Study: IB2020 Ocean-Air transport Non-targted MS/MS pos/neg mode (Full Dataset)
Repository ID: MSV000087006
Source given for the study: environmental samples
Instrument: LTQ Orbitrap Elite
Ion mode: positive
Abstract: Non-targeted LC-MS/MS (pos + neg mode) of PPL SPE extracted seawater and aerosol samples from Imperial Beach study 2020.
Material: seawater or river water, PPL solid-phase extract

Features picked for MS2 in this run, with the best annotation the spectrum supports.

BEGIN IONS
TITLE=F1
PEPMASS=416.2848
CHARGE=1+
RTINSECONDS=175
89.059 74 C4H9O2+
107.069 5 C4H11O3+
133.085 100 C6H13O3+
159.081 6 C11H11O+
177.111 31 C8H17O4+
239.148 5 C10H23O6+ (loss of C8H19NO3)
283.172 6
335.112 8
370.136 8
371.225 19 C16H35O9+ (loss of C2H7N)
372.187 6
388.142 6
398.126 13
398.175 12
END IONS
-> Likely formula C18H38O9 ([M+NH4]+, ion C18H42NO9+). Likely class: Organooxygen compounds.

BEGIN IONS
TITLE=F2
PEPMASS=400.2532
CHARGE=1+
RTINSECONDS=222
89.059 26 C4H9O2+
117.054 100 C5H9O3+
133.085 31 C6H13O3+
152.056 11
161.081 12 C7H13O4+
322.128 12
323.109 11
337.122 15
340.135 12
354.145 11
368.130 12
382.138 23
382.179 28
382.223 11
END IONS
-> Likely formula C17H34O9 ([M+NH4]+, ion C17H38NO9+).
Chance of each structure for C17H34O9 [M+NH4]+: CCOCCOCCOCCOCCOCCOCCOCC(=O)OC, p=23%; CCOC(=O)CCOCCOCCOCCOCCOCCOCCO, p=17%; something else, p=60%

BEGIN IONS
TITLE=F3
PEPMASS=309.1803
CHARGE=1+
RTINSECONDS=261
126.091 57 C7H12NO+ (loss of C9H13NO3)
166.085 18 C9H12NO2+ (loss of C7H13NO2)
217.121 6 C14H17O2+ (loss of C2H8N2O2)
231.099 9
245.116 10 C15H17O3+ (loss of CH8N2O)
249.112 7
263.128 10
277.073 16
277.118 12
277.154 6
281.154 6
291.119 13
291.169 81 C16H23N2O3+ (loss of H2O)
309.181 100 precursor
END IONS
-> Ion formula C16H25N2O4+; adduct and structure open.

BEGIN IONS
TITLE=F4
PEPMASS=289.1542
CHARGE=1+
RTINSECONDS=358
97.064 17 C6H9O+ (loss of C10H12N2O2)
108.044 12 C6H6NO+ (loss of C10H15NO2)
122.060 32 C7H8NO+ (loss of C9H13NO2)
138.091 78 C8H12NO+ (loss of C8H9NO2)
140.106 27 C8H14NO+ (loss of C8H7NO2)
150.054 100 C8H8NO2+ (loss of C8H13NO)
152.070 17 C8H10NO2+ (loss of C8H11NO)
164.070 44 C9H10NO2+ (loss of C7H11NO)
229.120 12 C15H17O2+ (loss of CH4N2O)
230.117 18 C14H16NO2+ (loss of C2H5NO)
244.132 13 C15H18NO2+ (loss of CH3NO)
271.133 12
271.168 15
272.127 42 C16H18NO3+ (loss of NH3)
END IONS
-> Ion formula C16H21N2O3+; adduct and structure open.

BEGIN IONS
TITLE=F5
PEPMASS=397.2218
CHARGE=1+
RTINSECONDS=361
139.038 33 C7H7O3+
151.075 51 C9H11O2+
157.049 23 C7H9O4+
171.064 25 C8H11O4+
179.048 13 C13H7O+
189.126 15 C13H17O+
191.142 17 C13H19O+
207.137 100 C13H19O2+ (loss of C8H14O5)
209.153 23 C13H21O2+ (loss of C8H12O5)
251.145 27
309.131 12 C16H21O6+ (loss of C5H12O)
347.184 26 C20H27O5+ (loss of CH6O2)
365.194 48 C20H29O6+ (loss of CH4O)
379.211 23
END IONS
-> Ion formula C21H33O7+; adduct and structure open.
